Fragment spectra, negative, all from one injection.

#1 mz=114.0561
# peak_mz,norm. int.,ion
114.0562,100,C5H8NO2- precursor
97.9319,2,
72.0091,18,C2H2NO2- loss of C3H6
71.0140,53,C3H3O2- loss of C2H5N
70.0299,7,C3H4NO- loss of C2H4O
Annotation?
Composition C5H8NO2-; not identified further. Class: Carboxylic acids and derivatives. (p = 1.00). Observed at 325 s. Collision energy 40.

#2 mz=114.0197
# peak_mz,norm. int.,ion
114.0199,62,C4H4NO3- precursor
72.0094,33,C2H2NO2- loss of C2H2O
71.0140,100,C3H3O2- loss of HNCO
What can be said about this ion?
Likely formula C4H5NO3 ([M-H]-, ion C4H4NO3-). (p = 1.00). Observed at 328 s. Collision energy 40.
Ranked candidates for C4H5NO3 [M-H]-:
4-oxoazetidine-2-carboxylic acid, O=C1CC(C(=O)O)N1, p=0.45
1H-pyrrole-2,3,5-triol, Oc1cc(O)c(O)[nH]1, p=0.12
none of these, p=0.43

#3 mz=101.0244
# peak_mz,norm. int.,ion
101.0241,87,C4H5O3- precursor
73.0295,100,C3H5O2- loss of CO
59.0141,81,C2H3O2- loss of C2H2O
58.0682,40,
55.9985,37,
51.9991,38,
Best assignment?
Composition C4H5O3-; not identified further. (p = 0.99). Observed at 332 s. Collision energy 40.

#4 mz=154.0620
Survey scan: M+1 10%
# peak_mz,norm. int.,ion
154.0623,100,C6H8N3O2- precursor
139.0410,3,
137.0359,26,C6H5N2O2- loss of NH3
136.0523,5,C6H6N3O- loss of H2O
112.0519,3,
110.0721,13,C5H8N3- loss of CO2
108.0570,4,C5H6N3- loss of CH2O2
93.0458,36,C5H5N2- loss of CH3NO2
90.8779,3,
81.0458,7,C4H5N2- loss of C2H3NO2
80.0377,4,
72.0092,6,C2H2NO2- loss of C4H6N2
59.0758,2,
Identity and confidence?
Neutral formula C6H9N3O2 ([M-H]-); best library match histidine, SMILES NC(Cc1cnc[nH]1)C(=O)O. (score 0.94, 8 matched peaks). Observed at 321 s. Collision energy 30.

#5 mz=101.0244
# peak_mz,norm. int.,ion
101.0246,72,C4H5O3- precursor
86.1228,30,
73.0297,100,C3H5O2- loss of CO
59.0141,64,C2H3O2- loss of C2H2O
What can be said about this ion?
Composition C4H5O3-; not identified further. (p = 0.99). Observed at 327 s. Collision energy 40.

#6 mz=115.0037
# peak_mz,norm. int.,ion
115.0037,47,C4H3O4- precursor
71.0504,19,
71.0138,100,C3H3O2- loss of CO2
55.9153,16,
Identity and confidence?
Composition C4H3O4-; not identified further. (p = 1.00). Observed at 318 s. Collision energy 10.

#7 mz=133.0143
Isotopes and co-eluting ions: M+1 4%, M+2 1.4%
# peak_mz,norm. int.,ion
133.0150,53,C4H5O5- precursor
115.0038,100,C4H3O4- loss of H2O
89.0440,10,
89.0246,5,C3H5O3- loss of CO2
88.0406,4,
72.9933,13,C2HO3- loss of C2H4O2
71.0139,71,C3H3O2- loss of CH2O3
66.0098,3,
65.0148,3,
Which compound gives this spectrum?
Composition C4H5O5-; not identified further. Class: Hydroxy acids and derivatives. (p = 1.00). Observed at 330 s. Collision energy 40.

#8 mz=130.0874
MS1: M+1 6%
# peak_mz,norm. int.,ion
130.0874,100,C6H12NO2- precursor
88.0403,6,C3H6NO2- loss of C3H6
58.0299,4,C2H4NO- loss of C4H8O
What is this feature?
Likely formula C6H13NO2 ([M-H]-, ion C6H12NO2-). (p = 0.96). Observed at 331 s. Collision energy 20.

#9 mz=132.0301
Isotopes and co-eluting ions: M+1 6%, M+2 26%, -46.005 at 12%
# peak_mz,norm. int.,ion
132.0305,100,C4H6NO4- precursor
115.0039,35,C4H3O4- loss of NH3
114.0200,6,C4H4NO3- loss of H2O
88.0405,72,C3H6NO2- loss of CO2
77.0148,2,
71.0142,9,C3H3O2- loss of CH3NO2
Best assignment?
Composition C4H6NO4-; not identified further. Class: Carboxylic acids and derivatives. (p = 1.00). Observed at 321 s. Collision energy 20.

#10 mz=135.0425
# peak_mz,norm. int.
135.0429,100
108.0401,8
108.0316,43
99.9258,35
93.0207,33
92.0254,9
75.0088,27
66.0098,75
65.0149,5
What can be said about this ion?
Likely formula C4H4N6 ([M-H]-, ion C4H3N6-). (p = 0.98). Observed at 326 s. Collision energy 40.

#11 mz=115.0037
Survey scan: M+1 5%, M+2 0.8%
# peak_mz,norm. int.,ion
115.0038,54,C4H3O4- precursor
71.0139,100,C3H3O2- loss of CO2
Identity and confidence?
Composition C4H3O4-; not identified further. (p = 1.00). Observed at 323 s. Collision energy 10.

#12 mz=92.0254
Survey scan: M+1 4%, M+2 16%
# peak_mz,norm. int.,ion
92.0255,100,C4H2N3- precursor
76.8821,5,
66.0099,17,
65.0145,72,C3HN2- loss of HCN
Best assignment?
Likely formula C4H3N3 ([M-H]-, ion C4H2N3-). (p = 0.94). Observed at 317 s. Collision energy 40.

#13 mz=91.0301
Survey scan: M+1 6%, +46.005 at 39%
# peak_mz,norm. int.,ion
91.0303,100,C5H3N2- precursor
51.9087,7,
50.0486,7,
50.0038,27,C3N- loss of C2H3N
Best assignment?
Likely formula C5H4N2 ([M-H]-, ion C5H3N2-). (p = 0.91). Observed at 319 s. Collision energy 40.
Ranked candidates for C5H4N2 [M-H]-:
Pyrrole-2-carbonitrile, N#Cc1ccc[nH]1, p=0.28
1H-pyrrole-3-carbonitrile, N#Cc1cc[nH]c1, p=0.04
none of these, p=0.68

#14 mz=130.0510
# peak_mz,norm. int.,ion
130.0515,33,C5H8NO3- precursor
88.0404,100,C3H6NO2- loss of C2H2O
58.0298,95,C2H4NO- loss of C3H4O2
Identity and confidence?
Composition C5H8NO3-; not identified further. Class: Carboxylic acids and derivatives. (p = 1.00). Observed at 332 s. Collision energy 40.

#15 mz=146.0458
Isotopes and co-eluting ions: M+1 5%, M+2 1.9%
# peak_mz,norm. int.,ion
146.0460,39,C5H8NO4- precursor
128.0354,47,C5H6NO3- loss of H2O
102.0561,100,C4H8NO2- loss of CO2
66.0097,5,
61.9884,22,
Identity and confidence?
Composition C5H8NO4-; not identified further. Class: Carboxylic acids and derivatives. (p = 1.00). Observed at 326 s. Collision energy 50.

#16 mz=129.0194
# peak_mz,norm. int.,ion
101.0247,26,C4H5O3- loss of CO
85.0296,100,C4H5O2- loss of CO2
62.9587,10,
57.0346,14,C3H5O- loss of C2O3
What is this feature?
Composition C5H5O4-; not identified further. Possibly formed in the source. (p = 1.00). Observed at 320 s. Collision energy 50.

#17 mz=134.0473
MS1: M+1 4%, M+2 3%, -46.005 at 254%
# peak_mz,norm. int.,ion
134.0473,100,C5H4N5- precursor
116.0068,1,
107.0360,1,C4H3N4- loss of HCN
107.0246,1,
66.0098,2,
What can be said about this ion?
Composition C5H4N5-; not identified further. (p = 1.00). Observed at 317 s. Collision energy 10.

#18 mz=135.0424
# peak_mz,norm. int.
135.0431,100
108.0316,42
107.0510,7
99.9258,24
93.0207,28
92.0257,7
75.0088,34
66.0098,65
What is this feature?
Likely formula C4H4N6 ([M-H]-, ion C4H3N6-). (p = 0.98). Observed at 318 s. Collision energy 40.

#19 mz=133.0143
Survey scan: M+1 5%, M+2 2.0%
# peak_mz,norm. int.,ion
133.0145,55,C4H5O5- precursor
115.0037,100,C4H3O4- loss of H2O
110.8722,3,
89.0245,6,C3H5O3- loss of CO2
75.0090,3,
72.9932,15,C2HO3- loss of C2H4O2
71.0138,71,C3H3O2- loss of CH2O3
63.0484,2,
What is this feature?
Composition C4H5O5-; not identified further. Class: Hydroxy acids and derivatives. (p = 1.00). Observed at 319 s. Collision energy 40.

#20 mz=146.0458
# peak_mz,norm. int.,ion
146.0463,21,C5H8NO4- precursor
128.0354,30,C5H6NO3- loss of H2O
119.0244,8,
118.0157,21,
102.0561,71,C4H8NO2- loss of CO2
92.0127,7,
66.0099,57,
65.0152,4,
64.0069,5,
61.9884,100,
Annotation?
Composition C5H8NO4-; not identified further. Class: Carboxylic acids and derivatives. (p = 1.00). Observed at 318 s. Collision energy 50.

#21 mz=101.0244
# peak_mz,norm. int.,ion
101.0243,29,C4H5O3- precursor
91.0652,12,
73.0298,29,C3H5O2- loss of CO
59.0141,35,C2H3O2- loss of C2H2O
57.0346,100,C3H5O- loss of CO2
What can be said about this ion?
Composition C4H5O3-; not identified further. (p = 1.00). Observed at 316 s. Collision energy 40.

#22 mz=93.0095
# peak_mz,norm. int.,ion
93.0098,100,C4HN2O- precursor
66.0098,34,
65.9986,8,C3NO- loss of HCN
65.0146,81,C3HN2- loss of CO
64.0067,7,
Which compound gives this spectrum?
Likely formula C4H2N2O ([M-H]-, ion C4HN2O-). (p = 0.97). Observed at 327 s. Collision energy 40.
Ranked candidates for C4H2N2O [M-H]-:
2-(hydroxymethylidene)propanedinitrile, N#CC(C#N)=CO, p=0.29
none of these, p=0.71

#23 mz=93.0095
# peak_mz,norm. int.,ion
93.0098,100,C4HN2O- precursor
66.0098,33,
65.9986,7,C3NO- loss of HCN
65.0146,80,C3HN2- loss of CO
64.0069,7,
Annotation?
Likely formula C4H2N2O ([M-H]-, ion C4HN2O-). (p = 0.97). Observed at 316 s. Collision energy 40.
Ranked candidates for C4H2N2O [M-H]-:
2-(hydroxymethylidene)propanedinitrile, N#CC(C#N)=CO, p=0.29
none of these, p=0.71

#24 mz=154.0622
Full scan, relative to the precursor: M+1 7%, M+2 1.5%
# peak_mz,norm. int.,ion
154.0623,100,C6H8N3O2- precursor
137.0357,24,C6H5N2O2- loss of NH3
136.0518,9,C6H6N3O- loss of H2O
118.0411,2,C6H4N3- loss of 2 H2O
112.0515,2,
110.0722,10,C5H8N3- loss of CO2
108.0571,5,C5H6N3- loss of CH2O2
93.0459,36,C5H5N2- loss of CH3NO2
81.0456,5,C4H5N2- loss of C2H3NO2
80.0379,3,
72.0091,7,C2H2NO2- loss of C4H6N2
71.0138,9,
67.0302,4,C3H3N2- loss of C3H5NO2
66.0891,2,
Best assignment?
histidine, C6H9N3O2, [M-H]-, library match (level 2). SMILES C(N)(Cc1cnc[nH]1)C(=O)O. Belongs to Organic acids and derivatives / Carboxylic acids and derivatives. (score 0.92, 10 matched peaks). Observed at 332 s. Collision energy 30.

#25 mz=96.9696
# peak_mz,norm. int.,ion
96.9699,71,H2O4P- precursor
78.9591,100,O3P- loss of H2O
68.9278,4,
59.0142,4,
Which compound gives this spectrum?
Composition H2O4P-; not identified further. Possibly formed in the source. (p = 0.98). Observed at 325 s. Collision energy 30.

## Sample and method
Acquired on: Thermo Orbitrap Exploris 120
Run type: pooled QC
Sample metadata: chromatography: HILIC; Atlantis Premier BEH Z-HILIC Column (2.1 × 100 mm, 1.7 μm); material: Tumor cells
Data set: Metabolic Flux Analysis of Glycolysis and the Pentose Phosphate Pathway Using U-¹³C-Glucose Stable Isotope Tracing in Wild-type and sgTIGAR HT-29 Cl.16E Cells
